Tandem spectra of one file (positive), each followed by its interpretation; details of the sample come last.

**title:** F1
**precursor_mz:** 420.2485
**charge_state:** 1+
(111.044 263) C6H7O2+, (129.054 379) C6H9O3+
(130.058 174), (183.101 184) C10H15O3+
(184.105 137), (201.112 974) C10H17O4+
(202.115 821), (203.117 842) C12H15N2O+
(331.165 259) C18H23N2O4+, (403.222 1000) C22H31N2O5+
Call: C22H34N3O5+ fits the precursor and fragments; [M+H]+ of C22H33N3O5. Structure not assigned. Elutes at 7.0 min.

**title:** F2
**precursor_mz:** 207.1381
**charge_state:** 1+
(91.054 52) C7H7+, (129.070 197) C10H9+
(137.096 17) C9H13O+, (151.075 30) C9H11O2+
(161.096 18) C11H13O+, (164.931 16)
(165.113 22), (179.107 60) C11H15O2+
(189.164 20), (207.138 1000) C13H19O2+ (precursor)
Call: Composition C13H19O2+; not identified further. (p = 0.99). Elutes at 11.4 min.

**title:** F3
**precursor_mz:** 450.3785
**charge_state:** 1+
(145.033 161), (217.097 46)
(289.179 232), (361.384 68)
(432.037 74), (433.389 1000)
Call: No confident match or formula. Elutes at 14.8 min.

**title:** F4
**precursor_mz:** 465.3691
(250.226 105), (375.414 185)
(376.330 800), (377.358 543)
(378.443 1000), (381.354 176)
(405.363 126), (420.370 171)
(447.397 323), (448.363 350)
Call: Unknown. Elutes at 8.0 min.

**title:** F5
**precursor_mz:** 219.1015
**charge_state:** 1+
(145.065 119) C10H9O+, (147.080 24) C10H11O+
(149.060 113) C9H9O2+, (163.075 28) C10H11O2+
(173.096 227) C12H13O+, (191.070 118) C11H11O3+
(191.107 61) C12H15O2+, (201.091 164) C13H13O2+
(201.127 29), (219.102 1000) C13H15O3+ (precursor)
Call: Composition C13H15O3+; not identified further. (p = 1.00). Elutes at 6.2 min.

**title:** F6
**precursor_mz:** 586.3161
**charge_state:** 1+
(107.049 35), (133.065 129) C9H9O+
(135.080 1000) C9H11O+, (173.096 130) C12H13O+
(191.107 98) C12H15O2+, (285.148 502) C18H21O3+
(325.179 536) C21H25O3+, (419.222 97) C27H31O4+
(457.238 27), (569.289 634) C36H41O6+
Call: Composition C36H44NO6+; not identified further. Likely class: Benzene and substituted derivatives. (p = 0.98). Elutes at 12.2 min.

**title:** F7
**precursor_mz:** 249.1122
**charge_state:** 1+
(99.044 34), (121.028 68) C7H5O2+
(149.060 1000) C9H9O2+, (175.075 115) C11H11O2+
(175.112 76) C12H15O+, (189.091 220) C12H13O2+
(203.107 131) C13H15O2+, (221.117 110) C13H17O3+
(231.102 57) C14H15O3+, (249.112 184) C14H17O4+ (precursor)
Call: Composition C14H17O4+; not identified further. (p = 1.00). Elutes at 5.7 min.

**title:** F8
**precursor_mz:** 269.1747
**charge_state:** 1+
(109.101 309) C8H13+, (123.117 240) C9H15+
(139.075 176) C8H11O2+, (163.148 305) C12H19+
(165.164 659) C12H21+, (205.159 195) C14H21O+
(209.154 1000) C13H21O2+, (233.154 210) C15H21O2+
(251.164 280) C15H23O3+, (269.174 586) C15H25O4+ (precursor)
Call: Composition C15H25O4+; not identified further. (p = 0.99). Elutes at 4.7 min.

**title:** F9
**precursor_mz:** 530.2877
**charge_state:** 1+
(95.085 113) C7H11+, (103.039 1000) C4H7O3+
(105.070 108) C8H9+, (119.085 231) C9H11+
(133.101 128) C10H13+, (157.049 325) C7H9O4+
(203.179 288) C15H23+, (269.227 128) C20H29+
(330.280 132) C22H36NO+, (389.267 570) C24H37O4+
Call: Likely formula C26H44NO8P ([M+H]+, ion C26H45NO8P+). (p = 0.98). Elutes at 16.7 min.
Structure candidates for C26H44NO8P [M+H]+, most likely first: 7% CCCCCC=CCC=CCC=CCC=CCCCC(=O)OCC(COP(=O)(O)OCCN)OC=O (in silico); 6% CCCCCC=CCC=CCC=CCC=CCCCC(=O)OC(COC=O)COP(=O)(O)OCCN (in silico); 87% none of these

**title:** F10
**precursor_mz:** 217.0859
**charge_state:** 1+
(133.065 61) C9H9O+, (147.080 28)
(155.070 89), (161.060 1000) C10H9O2+
(161.096 63) C11H13O+, (173.081 65)
(175.112 44), (189.055 280) C11H9O3+
(189.091 626) C12H13O2+, (217.086 837) C13H13O3+ (precursor)
Call: Composition C13H13O3+; not identified further. (p = 1.00). Elutes at 5.5 min.

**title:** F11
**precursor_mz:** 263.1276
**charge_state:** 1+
(121.028 65) C7H5O2+, (149.060 1000) C9H9O2+
(177.091 120) C11H13O2+, (189.091 217) C12H13O2+
(189.128 95) C13H17O+, (201.127 68) C14H17O+
(217.122 125) C14H17O2+, (235.133 70) C14H19O3+
(245.153 95), (263.128 133) C15H19O4+ (precursor)
Call: Composition C15H19O4+; not identified further. (p = 1.00). Elutes at 6.8 min.

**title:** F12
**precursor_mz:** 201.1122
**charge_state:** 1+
(101.059 386) C5H9O2+, (111.044 1000) C6H7O2+
(114.055 62), (129.054 616) C6H9O3+
(145.065 60), (145.101 55)
(147.065 52) C6H11O4+, (159.117 66)
(173.096 401), (183.101 240) C10H15O3+
Call: Composition C10H17O4+; not identified further. (p = 0.99). Elutes at 7.1 min.
Structure candidates, most likely first: 11% 6-(2-hydroxybutoxy)-6-oxohexanoic acid, CCC(O)COC(=O)CCCCC(=O)O as [M+H-H2O]+; 4% 6-(3-hydroxybutoxy)-6-oxohexanoic acid, CC(O)CCOC(=O)CCCCC(=O)O as [M+H-H2O]+; 4% 1,6-dioxacyclododecane-7,12-dione, O=C1CCCCC(=O)OCCCCO1 as [M+H]+; 81% none of these

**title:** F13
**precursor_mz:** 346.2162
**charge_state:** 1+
(91.054 652) C7H7+, (105.069 68) C8H9+
(117.070 153) C9H9+, (129.070 484) C10H9+
(131.085 961) C10H11+, (167.085 92) C13H11+
(181.101 171) C14H13+, (193.101 55) C15H13+
(207.117 1000) C16H15+, (233.132 91) C18H17+
Call: Ion formula probably C24H28NO+. (p = 0.82). Elutes at 15.9 min.

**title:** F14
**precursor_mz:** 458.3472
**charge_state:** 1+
(121.065 717) C8H9O+, (133.086 876)
(165.091 829) C10H13O2+, (177.112 143)
(209.117 333) C12H17O3+, (227.128 132) C12H19O4+
(247.205 350) C17H27O+, (271.152 102)
(291.232 503), (315.180 1000) C16H27O6+
Call: Likely formula C25H44O6 ([M+NH4]+, ion C25H48NO6+). (p = 1.00). Elutes at 16.9 min.
Structure candidates for C25H44O6 [M+NH4]+, most likely first: 43% CCCCCCC(C)(C)c1ccc(OCCOCCOCCOCCOCCO)cc1; 11% CCCCCCCCCc1ccc(OCCOCCOCCOCCOCCO)cc1; 4% CCCCCC(C)(CC)c1ccc(OCCOCCOCCOCCOCCO)cc1; 4% CCC(C)CCC(CC)c1ccc(OCCOCCOCCOCCOCCO)cc1; 38% none of these

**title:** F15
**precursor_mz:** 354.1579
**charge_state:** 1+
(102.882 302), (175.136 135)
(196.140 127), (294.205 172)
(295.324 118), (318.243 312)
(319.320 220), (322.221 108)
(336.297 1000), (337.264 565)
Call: Not annotated. Elutes at 6.3 min.

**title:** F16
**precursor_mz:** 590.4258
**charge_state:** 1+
(121.065 296) C8H9O+, (133.086 1000)
(147.080 136) C10H11O+, (165.091 318) C10H13O2+
(177.112 200), (191.107 62) C12H15O2+
(209.117 142) C12H17O3+, (247.206 572) C17H27O+
(273.220 54) C19H29O+, (291.231 925) C19H31O2+
Call: Likely formula C31H56O9 ([M+NH4]+, ion C31H60NO9+). (p = 0.98). Elutes at 15.6 min.
Structure candidates for C31H56O9 [M+NH4]+, most likely first: 48% CCCCCCCCCc1ccc(OCCOCCOCCOCCOCCOCCOCCOCCO)cc1; 4% CCC(C)CCC(CC)c1ccc(OCCOCCOCCOCCOCCOCCOCCOCCO)cc1; 4% CCCCCCC(C)(C)c1ccc(OCCOCCOCCOCCOCCOCCOCCOCCO)cc1; 3% CCCCC(CCCC)c1ccc(OCCOCCOCCOCCOCCOCCOCCOCCO)cc1; 41% none of these

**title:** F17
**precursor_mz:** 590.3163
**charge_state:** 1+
(111.044 124) C6H7O2+, (169.086 99) C9H13O3+
(183.101 82) C10H15O3+, (187.096 1000) C9H15O4+
(201.112 211) C10H17O4+, (241.143 358) C13H21O4+
(373.185 383) C18H29O8+, (387.202 154) C19H31O8+
(427.232 85) C22H35O8+, (573.290 329) C28H45O12+
Call: Likely formula C28H44O12 ([M+NH4]+, ion C28H48NO12+). (p = 0.97). Elutes at 9.0 min.

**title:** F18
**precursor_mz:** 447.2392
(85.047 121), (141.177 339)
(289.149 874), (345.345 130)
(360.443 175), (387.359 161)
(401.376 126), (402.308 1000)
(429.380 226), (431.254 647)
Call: Unknown. Elutes at 6.6 min.

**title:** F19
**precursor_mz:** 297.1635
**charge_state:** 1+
(91.054 1000) C7H7+, (117.070 32)
(129.070 153) C10H9+, (141.070 35)
(167.086 135) C13H11+, (181.101 319) C14H13+
(193.101 518) C15H13+, (205.101 702) C16H13+
(219.117 500) C17H15+, (297.164 157) C23H21+ (precursor)
Call: Composition C23H21+; not identified further. (p = 0.94). Elutes at 14.3 min.

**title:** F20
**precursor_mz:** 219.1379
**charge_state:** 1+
(91.053 22) C7H7+, (135.080 51) C9H11O+
(149.059 47) C9H9O2+, (149.096 21) C10H13O+
(158.929 29), (173.096 58) C12H13O+
(175.111 20) C12H15O+, (191.107 46) C12H15O2+
(201.128 66) C14H17O+, (219.138 1000) C14H19O2+ (precursor)
Call: Composition C14H19O2+; not identified further. (p = 1.00). Elutes at 16.8 min.

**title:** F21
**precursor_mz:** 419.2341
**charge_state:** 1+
(135.998 30), (149.060 38)
(169.134 65), (170.142 196)
(204.210 36), (251.047 404) C12H12O4P+
(300.699 33), (307.109 1000) C16H20O4P+
(349.038 32), (363.172 943) C20H28O4P+
Call: Likely formula C24H35O4P ([M+H]+, ion C24H36O4P+). (p = 0.94). Elutes at 15.4 min.
Structure candidates for C24H35O4P [M+H]+, most likely first: 11% CC(C)(C)c1ccc(OP(=O)(O)Oc2ccccc2C(C)(C)C)c(C(C)(C)C)c1; 5% CC(C)(C)c1ccc(OP(=O)(O)Oc2ccc(C(C)(C)C)cc2C(C)(C)C)cc1 (in silico); 84% none of these

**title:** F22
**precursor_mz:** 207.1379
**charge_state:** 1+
(91.054 26) C7H7+, (129.070 27) C10H9+
(135.080 20) C9H11O+, (149.096 32) C10H13O+
(151.075 44) C9H11O2+, (161.095 19) C11H13O+
(165.091 21) C10H13O2+, (165.114 21)
(189.127 26) C13H17O+, (207.138 1000) C13H19O2+ (precursor)
Call: Composition C13H19O2+; not identified further. (p = 1.00). Elutes at 15.2 min.

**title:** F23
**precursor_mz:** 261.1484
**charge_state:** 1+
(139.075 120), (149.060 70) C9H9O2+
(173.096 75) C12H13O+, (187.112 118) C13H15O+
(189.091 48) C12H13O2+, (201.127 232) C14H17O+
(205.086 108) C12H13O3+, (215.143 971) C15H19O+
(243.138 1000) C16H19O2+, (261.148 714) C16H21O3+ (precursor)
Call: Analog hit: parthenolide | C=C1C(=O)OC2C1CCC(C)=CCCC1(C)OC21 | [M+H-H2O]+ | delta +30.0106 | +CH2O. That gives C16H21O3+. The link is tentative. Elutes at 9.5 min.

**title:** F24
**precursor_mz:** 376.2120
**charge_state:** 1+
(135.080 218) C9H11O+, (161.096 108) C11H13O+
(173.096 67) C12H13O+, (191.106 932) C12H15O2+ (*C(C)(C)c1ccc(OCC2CO2)cc1)
(209.117 1000) C12H17O3+ (*C(C)(C)c1ccc(OCC(O)CO)cc1), (275.176 17)
(292.172 10), (320.224 12)
(358.209 11), (359.233 53)
Call: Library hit: Bisphenol A (2,3-dihydroxypropyl) glycidyl ether; C21H26O5; [M+NH4]+; CC(C)(c1ccc(OCC(O)CO)cc1)c1ccc(OCC2CO2)cc1. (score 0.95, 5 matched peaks). Elutes at 6.1 min.

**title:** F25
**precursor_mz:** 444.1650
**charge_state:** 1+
(129.044 10), (149.023 54) C8H5O3+
(193.049 326) C10H9O4+, (199.074 14)
(217.086 118) C13H13O3+, (261.113 37)
(341.065 145) C18H13O7+, (359.076 126) C18H15O8+
(417.250 10), (427.138 1000) C23H23O8+
Call: Likely formula C23H22O8 ([M+NH4]+, ion C23H26NO8+). (p = 0.99). Elutes at 9.3 min.
Structure candidates for C23H22O8 [M+NH4]+, most likely first: 10% O=C1OCCCCCOC(=O)c2ccc(cc2)C(=O)OCCOC(=O)c2ccc1cc2 (in silico); 7% CC1(C)COC(=O)c2ccc(cc2)C(=O)OCCOC(=O)c2ccc(cc2)C(=O)OC1 (in silico); 83% none of these

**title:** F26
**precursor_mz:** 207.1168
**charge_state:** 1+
(91.054 128) C7H7+, (129.070 578) C10H9+
(164.930 9), (165.113 9)
(178.078 62) C14H10+•, (179.085 58) C14H11+
(192.093 12), (207.117 1000) C16H15+ (precursor)
Call: Composition C16H15+; not identified further. (p = 1.00). Elutes at 16.5 min.

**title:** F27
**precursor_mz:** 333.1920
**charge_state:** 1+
(249.134 109) C12H17N4O2+, (259.119 121) C13H15N4O2+
(277.129 27) C13H17N4O3+, (315.181 559) C17H23N4O2+
(333.192 1000) C17H25N4O3+ (precursor)
Call: Likely formula C17H24N4O3 ([M+H]+, ion C17H25N4O3+). (p = 0.99). Elutes at 6.0 min.
Structure candidates for C17H24N4O3 [M+H]+, most likely first: 13% CN(C)c1cc2c(cc1NC(=O)C(C)(C)C)n(C)c(=O)c(=O)n2C; 7% CC(C)c1cnc2c(c1NC(=O)C(C)(C)C)c(=O)n(C)c(=O)n2C; 5% CCCc1cnc2c(c1NC(=O)C(C)(C)C)c(=O)n(C)c(=O)n2C; 75% none of these

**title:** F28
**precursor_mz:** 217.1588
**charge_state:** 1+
(95.085 99) C7H11+, (133.101 66) C10H13+
(135.080 72) C9H11O+, (155.070 164)
(161.096 173) C11H13O+, (173.081 85)
(175.112 209) C12H15O+, (189.164 113) C14H21+
(199.148 62) C15H19+, (217.159 1000) C15H21O+ (precursor)
Call: Composition C15H21O+; not identified further. (p = 0.97). Elutes at 12.0 min.

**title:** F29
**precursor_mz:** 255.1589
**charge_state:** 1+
(109.101 56) C8H13+, (139.075 83) C8H11O2+
(149.132 58) C11H17+, (151.148 75) C11H19+
(157.142 90), (167.143 45) C11H19O+
(191.143 54) C13H19O+, (193.159 66) C13H21O+
(195.138 1000) C12H19O2+, (255.158 121) C14H23O4+ (precursor)
Call: Composition C14H23O4+; not identified further. (p = 0.99). Elutes at 2.9 min.

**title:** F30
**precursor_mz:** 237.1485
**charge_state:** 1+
(115.075 64) C6H11O2+, (116.968 54)
(121.028 26), (149.060 578) C9H9O2+
(163.148 23), (195.036 61)
(219.096 21), (219.138 1000) C14H19O2+
(219.178 26), (237.148 186) C14H21O3+ (precursor)
Call: Composition C14H21O3+; not identified further. (p = 1.00). Elutes at 6.1 min.

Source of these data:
Organism or sample type: Homo sapiens
Mass spectrometer: LTQ Orbitrap Velos
Run details: material: primary lung fibroblasts; treatment: mock infection (no virus); time: 24 h; method: lipidomics LC-MS/MS, positive mode, HSS T3, LTQ Orbitrap Velos
Dataset: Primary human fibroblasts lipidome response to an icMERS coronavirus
